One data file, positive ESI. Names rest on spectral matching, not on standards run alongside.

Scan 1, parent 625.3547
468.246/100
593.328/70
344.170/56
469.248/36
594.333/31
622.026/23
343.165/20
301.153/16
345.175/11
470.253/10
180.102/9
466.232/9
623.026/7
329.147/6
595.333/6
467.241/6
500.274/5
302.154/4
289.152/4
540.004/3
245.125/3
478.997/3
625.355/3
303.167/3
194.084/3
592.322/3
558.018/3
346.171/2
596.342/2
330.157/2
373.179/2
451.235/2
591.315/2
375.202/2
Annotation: Likely formula C34H48N4O7 ([M+H]+, ion C34H49N4O7+). Class: Tetrapyrroles and derivatives. (p = 0.94). tR 5.3 min.
Peak formulas, by exact mass: 180.102 C10H14NO2+ | 301.153 C17H21N2O3+ | 329.147 C18H21N2O4+ | 343.165 C19H23N2O4+ | 344.170 C16H26NO7+ | 466.232 C26H32N3O5+ loss of C8H17NO2 | 467.241 C28H35O6+ loss of C6H14N4O | 468.246 C26H34N3O5+ loss of C8H15NO2 | 500.274 C27H38N3O6+ loss of C7H11NO | 593.328 C33H45N4O6+ loss of CH4O | 625.355 C34H49N4O7+ precursor

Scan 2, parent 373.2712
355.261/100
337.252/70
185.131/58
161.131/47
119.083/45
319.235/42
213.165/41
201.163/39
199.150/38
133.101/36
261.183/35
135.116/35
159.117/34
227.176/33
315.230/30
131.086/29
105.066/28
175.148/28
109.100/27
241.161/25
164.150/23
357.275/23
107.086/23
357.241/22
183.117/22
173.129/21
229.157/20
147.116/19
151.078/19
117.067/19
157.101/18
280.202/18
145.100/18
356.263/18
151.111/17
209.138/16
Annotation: Best ion formula, uncertain: C24H37O3+. Class: Steroids and steroid derivatives. (p = 0.80). tR 8.7 min.
Peak formulas, by exact mass: 107.086 C8H11+ | 109.100 C8H13+ | 131.086 C10H11+ | 133.101 C10H13+ | 135.116 C10H15+ | 147.116 C11H15+ | 151.111 C10H15O+ | 157.101 C12H13+ | 159.117 C12H15+ | 161.131 C12H17+ | 175.148 C13H19+ loss of C11H18O3 | 185.131 C14H17+ loss of C10H20O3 | 201.163 C15H21+ loss of C9H16O3 | 229.157 C16H21O+ loss of C8H16O2 | 261.183 C17H25O2+ loss of C7H12O | 280.202 C17H28O3+• | 315.230 C21H31O2+ loss of C3H6O | 337.252 C24H33O+ loss of 2 H2O | 355.261 C24H35O2+ loss of H2O | 357.241 C23H33O3+ loss of CH4

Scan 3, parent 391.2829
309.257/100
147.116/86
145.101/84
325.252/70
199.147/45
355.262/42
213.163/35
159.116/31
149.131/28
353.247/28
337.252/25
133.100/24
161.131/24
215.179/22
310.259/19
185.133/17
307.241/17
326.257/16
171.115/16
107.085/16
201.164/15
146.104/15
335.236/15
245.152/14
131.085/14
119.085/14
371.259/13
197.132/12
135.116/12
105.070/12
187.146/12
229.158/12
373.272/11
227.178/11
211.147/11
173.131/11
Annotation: Formula C24H38O4, ion [M+H]+. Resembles 12-Ketolithocholic acid (CC(CCC(=O)O)C1CCC2C3CCC4CC(O)CCC4(C)C3CC(=O)C12C) but not peak for peak; possibly an isomer. Belongs to Lipids and lipid-like molecules > Steroids and steroid derivatives. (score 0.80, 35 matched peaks). tR 8.0 min.
Peak formulas, by exact mass: 105.070 C8H9+ | 107.085 C8H11+ | 119.085 C9H11+ | 131.085 C10H11+ | 133.100 C10H13+ | 135.116 C10H15+ | 145.101 C11H13+ | 147.116 C11H15+ | 159.116 C12H15+ | 161.131 C12H17+ | 173.131 C13H17+ | 187.146 C14H19+ | 199.147 C15H19+ loss of C9H20O4 | 201.164 C15H21+ loss of C9H18O4 | 213.163 C16H21+ loss of C8H18O4 | 215.179 C16H23+ loss of C8H16O4 | 227.178 C17H23+ loss of C7H16O4 | 229.158 C16H21O+ loss of C8H18O3 | 245.152 C16H21O2+ loss of C8H18O2 | 309.257 C23H33+ loss of CH6O4 | 337.252 C24H33O+ loss of 3 H2O | 355.262 C24H35O2+ loss of 2 H2O | 373.272 C24H37O3+ loss of H2O

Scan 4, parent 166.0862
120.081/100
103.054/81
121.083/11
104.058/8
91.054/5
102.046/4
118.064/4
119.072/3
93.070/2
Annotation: Level 2: Phenylalanine | C9H11NO2 | [M+H]+ | NC(Cc1ccccc1)C(=O)O. Belongs to Organic acids and derivatives > Carboxylic acids and derivatives. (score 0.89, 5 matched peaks). tR 0.5 min.
Peak formulas, by exact mass: 91.054 C7H7+ benzyl/tropylium | 93.070 C7H9+ (*Cc1ccccc1) | 103.054 C8H7+ loss of CH5NO2 | 118.064 C8H8N+ loss of CH4O2 | 120.081 C8H10N+ phenylalanine immonium

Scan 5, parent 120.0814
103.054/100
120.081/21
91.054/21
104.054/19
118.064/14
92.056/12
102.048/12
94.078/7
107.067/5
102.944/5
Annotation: The ion is C8H10N+. (p = 1.00). tR 0.5 min.
Peak formulas, by exact mass: 91.054 C7H7+ loss of CH3N | 103.054 C8H7+ loss of NH3 | 120.081 C8H10N+ precursor

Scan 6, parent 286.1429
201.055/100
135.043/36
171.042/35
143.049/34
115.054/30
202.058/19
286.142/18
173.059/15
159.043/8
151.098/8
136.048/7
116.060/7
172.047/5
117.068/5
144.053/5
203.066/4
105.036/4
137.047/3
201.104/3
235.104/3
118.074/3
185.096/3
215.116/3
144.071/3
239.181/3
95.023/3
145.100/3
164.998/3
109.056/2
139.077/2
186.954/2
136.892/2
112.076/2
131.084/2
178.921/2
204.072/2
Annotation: The ion is C17H20NO3+. Class: Benzodioxoles. (p = 1.00). tR 7.6 min.
Peak formulas, by exact mass: 115.054 C9H7+ loss of C8H13NO3 | 135.043 C8H7O2+ loss of C9H13NO | 143.049 C10H7O+ loss of C7H13NO2 | 159.043 C10H7O2+ loss of C7H13NO | 173.059 C11H9O2+ loss of C6H11NO | 201.055 C12H9O3+ loss of C5H11N | 286.142 C17H20NO3+ precursor

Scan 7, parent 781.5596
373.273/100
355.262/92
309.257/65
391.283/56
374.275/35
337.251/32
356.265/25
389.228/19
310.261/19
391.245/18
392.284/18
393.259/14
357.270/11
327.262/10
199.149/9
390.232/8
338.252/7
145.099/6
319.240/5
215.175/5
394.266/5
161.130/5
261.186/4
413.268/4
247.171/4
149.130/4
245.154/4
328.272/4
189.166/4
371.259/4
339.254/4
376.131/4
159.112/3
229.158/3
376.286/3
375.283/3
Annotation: The ion is C48H77O8+. Class: Steroids and steroid derivatives. (p = 1.00). tR 7.9 min.
Peak formulas, by exact mass: 245.154 C16H21O2+ | 309.257 C23H33+ | 319.240 C24H31+ | 337.251 C24H33O+ | 355.262 C24H35O2+ | 373.273 C24H37O3+ | 391.245 C23H35O5+ | 391.283 C24H39O4+ | 393.259 C30H33+ | 413.268 C26H37O4+

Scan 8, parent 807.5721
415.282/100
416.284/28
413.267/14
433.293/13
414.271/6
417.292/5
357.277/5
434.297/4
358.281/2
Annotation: The ion is C48H80NaO8+. Class: Steroids and steroid derivatives. (p = 1.00). tR 8.4 min.

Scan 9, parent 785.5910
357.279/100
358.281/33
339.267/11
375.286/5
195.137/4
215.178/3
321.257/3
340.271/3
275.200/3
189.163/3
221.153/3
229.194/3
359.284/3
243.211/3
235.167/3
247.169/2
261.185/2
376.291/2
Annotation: The ion is C48H81O8+. Class: Steroids and steroid derivatives. (p = 1.00). tR 8.4 min.
Chance of each structure for C24H40O4 [2M+H]+: Deoxycholic acid, CC(CCC(=O)O)C1CCC2C3CCC4CC(O)CCC4(C)C3CC(O)C12C (30%) | ChenoDeoxyCholic acid, CC(CCC(=O)O)C1CCC2C3C(O)CC4CC(O)CCC4(C)C3CCC12C (13%) | Hyodeoxycholic acid, CC(CCC(=O)O)C1CCC2C3CC(O)C4CC(O)CCC4(C)C3CCC12C (5%) | CC(CCC(=O)O)C1CCC2C3CCC4CC(O)CCC4(C)C3C(O)CC12C (4%) | 1beta,3alpha-Dihydroxy-5beta-cholan-24-oic Acid, CC(CCC(=O)O)C1CCC2C3CCC4CC(O)CC(O)C4(C)C3CCC12C (3%) | something else (45%)
Peak formulas, by exact mass: 195.137 C12H19O2+ | 339.267 C24H35O+ | 357.279 C24H37O2+ | 375.286 C24H39O3+

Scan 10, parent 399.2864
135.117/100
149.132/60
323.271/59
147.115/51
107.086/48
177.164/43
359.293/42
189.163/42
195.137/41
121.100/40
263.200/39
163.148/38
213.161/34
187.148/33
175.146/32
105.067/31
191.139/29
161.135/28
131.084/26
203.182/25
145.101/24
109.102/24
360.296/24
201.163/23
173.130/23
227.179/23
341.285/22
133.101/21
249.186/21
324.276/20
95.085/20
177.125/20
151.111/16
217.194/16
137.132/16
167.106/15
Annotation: [M+Na]+, C24H40O3, CC(CCC(=O)O)C1CCC2C3CCC4CC(O)CCC4(C)C3CCC12C, Lithocholic acid [level 2]. (Lipids and lipid-like molecules / Steroids and steroid derivatives). tR 10.0 min.
Peak formulas, by exact mass: 95.085 C7H11+ | 107.086 C8H11+ | 109.102 C8H13+ | 121.100 C9H13+ | 133.101 C10H13+ | 135.117 C10H15+ | 145.101 C11H13+ | 147.115 C11H15+ | 149.132 C11H17+ | 151.111 C10H15O+ | 163.148 C12H19+ | 175.146 C13H19+ | 177.125 C10H18NaO+ | 177.164 C13H21+ | 187.148 C14H19+ | 189.163 C14H21+ | 195.137 C12H19O2+ | 201.163 C15H21+ loss of C9H19NaO3 | 217.194 C16H25+ loss of C8H15NaO3 | 227.179 C17H23+ loss of C7H17NaO3 | 263.200 C17H27O2+ loss of C7H13NaO | 359.293 C24H39O2+ loss of HNaO

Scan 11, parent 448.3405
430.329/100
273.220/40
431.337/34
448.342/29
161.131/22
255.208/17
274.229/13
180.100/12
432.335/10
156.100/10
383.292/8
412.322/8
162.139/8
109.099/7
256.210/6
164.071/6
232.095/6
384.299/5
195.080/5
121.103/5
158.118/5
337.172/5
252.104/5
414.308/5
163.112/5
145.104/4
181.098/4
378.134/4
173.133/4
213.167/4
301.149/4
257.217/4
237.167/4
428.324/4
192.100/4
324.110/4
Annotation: The ion is C27H46NO4+. Class: Steroids and steroid derivatives. (p = 1.00). tR 5.2 min.
Peak formulas, by exact mass: 158.118 C8H16NO2+ | 161.131 C12H17+ | 163.112 C11H15O+ | 164.071 C9H10NO2+ | 173.133 C13H17+ | 180.100 C10H14NO2+ | 192.100 C11H14NO2+ | 195.080 C14H11O+ | 232.095 C13H14NO3+ | 273.220 C19H29O+ loss of C8H17NO3 | 274.229 C19H30O+• | 383.292 C26H39O2+ loss of CH7NO2 | 412.322 C27H42NO2+ loss of 2 H2O | 430.329 C27H44NO3+ loss of H2O | 431.337 C27H45NO3+• | 448.342 C27H46NO4+ precursor

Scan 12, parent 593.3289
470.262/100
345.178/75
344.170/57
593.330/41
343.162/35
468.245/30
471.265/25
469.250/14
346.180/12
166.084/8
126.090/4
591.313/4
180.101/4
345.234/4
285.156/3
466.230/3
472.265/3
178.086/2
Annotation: Likely formula C33H44N4O6 ([M+H]+, ion C33H45N4O6+). Class: Tetrapyrroles and derivatives. (p = 0.99). tR 5.3 min.
Chance of each structure for C33H44N4O6 [M+H]+: Urobilinogen, CCC1=C(C)C(Cc2[nH]c(Cc3[nH]c(CC4NC(=O)C(C)=C4CC)c(C)c3CCC(=O)O)c(CCC(=O)O)c2C)NC1=O (49%) | CCC1=C(C)C(Cc2[nH]c(Cc3[nH]c(CC4NC(=O)C(CC)=C4C)c(C)c3CCC(=O)O)c(CCC(=O)O)c2C)NC1=O (3%) | CCC=C(C)C(Cc1[nH]c(C=C2N=C(CC3NC(=O)C(C)=C3CC)C(C)=C2CCC(=O)O)c(CCC(=O)O)c1C)NC=O (3%) | something else (45%)
Peak formulas, by exact mass: 126.090 C7H12NO+ | 344.170 C19H24N2O4+• | 345.178 C19H25N2O4+ | 468.245 C26H34N3O5+ loss of C7H11NO | 470.262 C26H36N3O5+ loss of C7H9NO | 593.330 C33H45N4O6+ precursor

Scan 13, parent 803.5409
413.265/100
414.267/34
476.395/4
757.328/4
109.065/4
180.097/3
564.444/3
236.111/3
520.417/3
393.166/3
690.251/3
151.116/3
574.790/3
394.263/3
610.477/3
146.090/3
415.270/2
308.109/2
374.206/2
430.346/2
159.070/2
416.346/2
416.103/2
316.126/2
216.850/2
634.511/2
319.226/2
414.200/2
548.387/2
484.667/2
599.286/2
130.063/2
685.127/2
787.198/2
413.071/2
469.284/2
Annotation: The ion is C48H76NaO8+. (p = 0.96). tR 7.6 min.

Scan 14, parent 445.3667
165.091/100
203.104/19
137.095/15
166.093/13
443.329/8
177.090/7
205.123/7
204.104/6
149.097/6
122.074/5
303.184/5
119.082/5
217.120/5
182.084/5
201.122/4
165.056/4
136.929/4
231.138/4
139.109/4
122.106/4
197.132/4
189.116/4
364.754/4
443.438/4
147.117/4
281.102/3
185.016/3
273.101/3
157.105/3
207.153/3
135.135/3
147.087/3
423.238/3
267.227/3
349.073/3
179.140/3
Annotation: The ion is C29H49O3+. Class: Prenol lipids. (p = 0.97). tR 11.3 min.
Peak formulas, by exact mass: 137.095 C9H13O+ | 165.091 C10H13O2+ | 177.090 C11H13O2+

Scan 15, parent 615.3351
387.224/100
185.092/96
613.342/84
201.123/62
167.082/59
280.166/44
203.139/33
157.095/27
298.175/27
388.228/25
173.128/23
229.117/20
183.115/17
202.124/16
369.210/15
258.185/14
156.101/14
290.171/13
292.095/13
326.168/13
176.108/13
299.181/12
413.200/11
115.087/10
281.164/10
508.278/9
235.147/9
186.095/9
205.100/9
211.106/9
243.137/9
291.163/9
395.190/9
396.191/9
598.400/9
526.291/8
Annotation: Likely formula C27H46N6O10 ([M+H]+, ion C27H47N6O10+). Class: Polypeptides. (p = 0.95). tR 4.0 min.
Peak formulas, by exact mass: 115.087 C5H11N2O+ | 156.101 C8H14NO2+ | 167.082 C8H11N2O2+ | 173.128 C8H17N2O2+ | 185.092 C8H13N2O3+ | 201.123 C9H17N2O3+ | 203.139 C9H19N2O3+ | 205.100 C16H13+ | 229.117 C10H17N2O4+ | 235.147 C18H19+ | 243.137 C16H19O2+ | 258.185 C17H24NO+ | 281.164 C18H21N2O+ | 290.171 C12H24N3O5+ | 292.095 C18H14NO3+ | 298.175 C14H24N3O4+

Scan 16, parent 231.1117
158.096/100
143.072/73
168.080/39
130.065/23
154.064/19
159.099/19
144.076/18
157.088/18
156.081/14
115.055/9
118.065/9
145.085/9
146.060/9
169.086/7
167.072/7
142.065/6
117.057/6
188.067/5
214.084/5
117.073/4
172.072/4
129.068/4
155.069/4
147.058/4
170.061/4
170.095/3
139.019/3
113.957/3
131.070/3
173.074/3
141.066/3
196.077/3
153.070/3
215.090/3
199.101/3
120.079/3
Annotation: [M+H]+ of C13H14N2O2. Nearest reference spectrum Tetrahydroharman-3-carboxylic acid, CC1NC(C(=O)O)Cc2c1[nH]c1ccccc21; the fit is partial, so an isomer is as likely. Belongs to Harmala alkaloids. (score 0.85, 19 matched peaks). tR 2.8 min.
Peak formulas, by exact mass: 118.065 C8H8N+ loss of C5H7NO2 | 130.065 C9H8N+ loss of C4H7NO2 | 141.066 C6H9N2O2+ loss of C7H6 | 142.065 C10H8N+ loss of C3H7NO2 | 143.072 C10H9N+• | 146.060 C9H8NO+ loss of C4H7NO | 154.064 C11H8N+ loss of C2H7NO2 | 156.081 C11H10N+ loss of C2H5NO2 | 157.088 C11H11N+• | 158.096 C11H12N+ loss of C2H3NO2 | 168.080 C12H10N+ loss of CH5NO2

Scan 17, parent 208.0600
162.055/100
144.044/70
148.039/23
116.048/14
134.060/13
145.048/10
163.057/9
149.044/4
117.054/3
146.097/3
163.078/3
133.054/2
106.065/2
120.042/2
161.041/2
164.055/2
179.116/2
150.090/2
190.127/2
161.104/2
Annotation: Likely formula C10H9NO4 ([M+H]+, ion C10H10NO4+). Class: Indoles and derivatives. (p = 0.97). tR 0.9 min.
Chance of each structure for C10H9NO4 [M+H]+: 2-(7-hydroxy-2-oxo-1,3-dihydroindol-3-yl)acetic acid, O=C(O)CC1C(=O)Nc2c(O)cccc21 (14%) | 2-(6-hydroxy-2-oxo-1,3-dihydroindol-3-yl)acetic acid, O=C(O)CC1C(=O)Nc2cc(O)ccc21 (5%) | 2-(5-hydroxy-2-oxo-1,3-dihydroindol-3-yl)acetic acid, O=C(O)CC1C(=O)Nc2ccc(O)cc21 (in silico) (3%) | something else (78%)
Peak formulas, by exact mass: 116.048 C8H6N+ loss of C2H4O4 | 134.060 C8H8NO+ loss of C2H2O3 | 144.044 C9H6NO+ loss of CH2O2 + H2O | 148.039 C8H6NO2+ loss of C2H4O2 | 162.055 C9H8NO2+ loss of CH2O2

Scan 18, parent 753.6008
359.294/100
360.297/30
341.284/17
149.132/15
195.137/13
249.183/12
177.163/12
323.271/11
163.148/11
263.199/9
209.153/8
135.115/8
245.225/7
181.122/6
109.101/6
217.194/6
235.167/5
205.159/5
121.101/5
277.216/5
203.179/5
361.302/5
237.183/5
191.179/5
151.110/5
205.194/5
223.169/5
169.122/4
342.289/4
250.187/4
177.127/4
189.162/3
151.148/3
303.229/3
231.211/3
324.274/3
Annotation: The ion is C48H81O6+. Class: Steroids and steroid derivatives. (p = 1.00). tR 10.0 min.
Peak formulas, by exact mass: 109.101 C8H13+ | 121.101 C9H13+ | 135.115 C10H15+ | 149.132 C11H17+ | 151.110 C10H15O+ | 163.148 C12H19+ | 169.122 C10H17O2+ | 177.163 C13H21+ | 181.122 C11H17O2+ | 191.179 C14H23+ | 195.137 C12H19O2+ | 203.179 C15H23+ | 205.159 C14H21O+ | 205.194 C15H25+ | 209.153 C13H21O2+ | 217.194 C16H25+ | 223.169 C14H23O2+ | 235.167 C15H23O2+ | 237.183 C15H25O2+ | 245.225 C18H29+ | 249.183 C16H25O2+ | 263.199 C17H27O2+ | 277.216 C18H29O2+ | 323.271 C24H35+ | 341.284 C24H37O+ | 359.294 C24H39O2+

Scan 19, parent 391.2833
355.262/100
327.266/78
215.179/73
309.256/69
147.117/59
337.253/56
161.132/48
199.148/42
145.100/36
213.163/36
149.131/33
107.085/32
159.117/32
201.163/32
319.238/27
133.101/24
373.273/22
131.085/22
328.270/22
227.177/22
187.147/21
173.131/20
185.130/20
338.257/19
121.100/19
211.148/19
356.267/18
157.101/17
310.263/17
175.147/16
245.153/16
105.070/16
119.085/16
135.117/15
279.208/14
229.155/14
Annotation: Neutral formula C24H38O4 ([M+H]+); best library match 12-Ketolithocholic acid, SMILES CC(CCC(=O)O)C1CCC2C3CCC4CC(O)CCC4(C)C3CC(=O)C12C. Compound class: Lipids and lipid-like molecules / Steroids and steroid derivatives. tR 7.5 min.
Peak formulas, by exact mass: 105.070 C8H9+ | 107.085 C8H11+ | 119.085 C9H11+ | 121.100 C9H13+ | 131.085 C10H11+ | 133.101 C10H13+ | 135.117 C10H15+ | 145.100 C11H13+ | 147.117 C11H15+ | 157.101 C12H13+ | 159.117 C12H15+ | 161.132 C12H17+ | 173.131 C13H17+ | 175.147 C13H19+ | 187.147 C14H19+ | 199.148 C15H19+ loss of C9H20O4 | 201.163 C15H21+ loss of C9H18O4 | 211.148 C16H19+ loss of C8H20O4 | 213.163 C16H21+ loss of C8H18O4 | 215.179 C16H23+ loss of C8H16O4 | 227.177 C17H23+ loss of C7H16O4 | 245.153 C16H21O2+ loss of C8H18O2 | 309.256 C23H33+ loss of CH6O4 | 327.266 C23H35O+ loss of CH2O2 + H2O | 337.253 C24H33O+ loss of 3 H2O | 355.262 C24H35O2+ loss of 2 H2O | 373.273 C24H37O3+ loss of H2O

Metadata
Sample origin: Homo sapiens
Acquired on: maXis
Study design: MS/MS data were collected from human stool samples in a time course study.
Sample metadata: method: maXis instrument, MS/MS; material: stool
Study: Human Stool Study from Human Stool
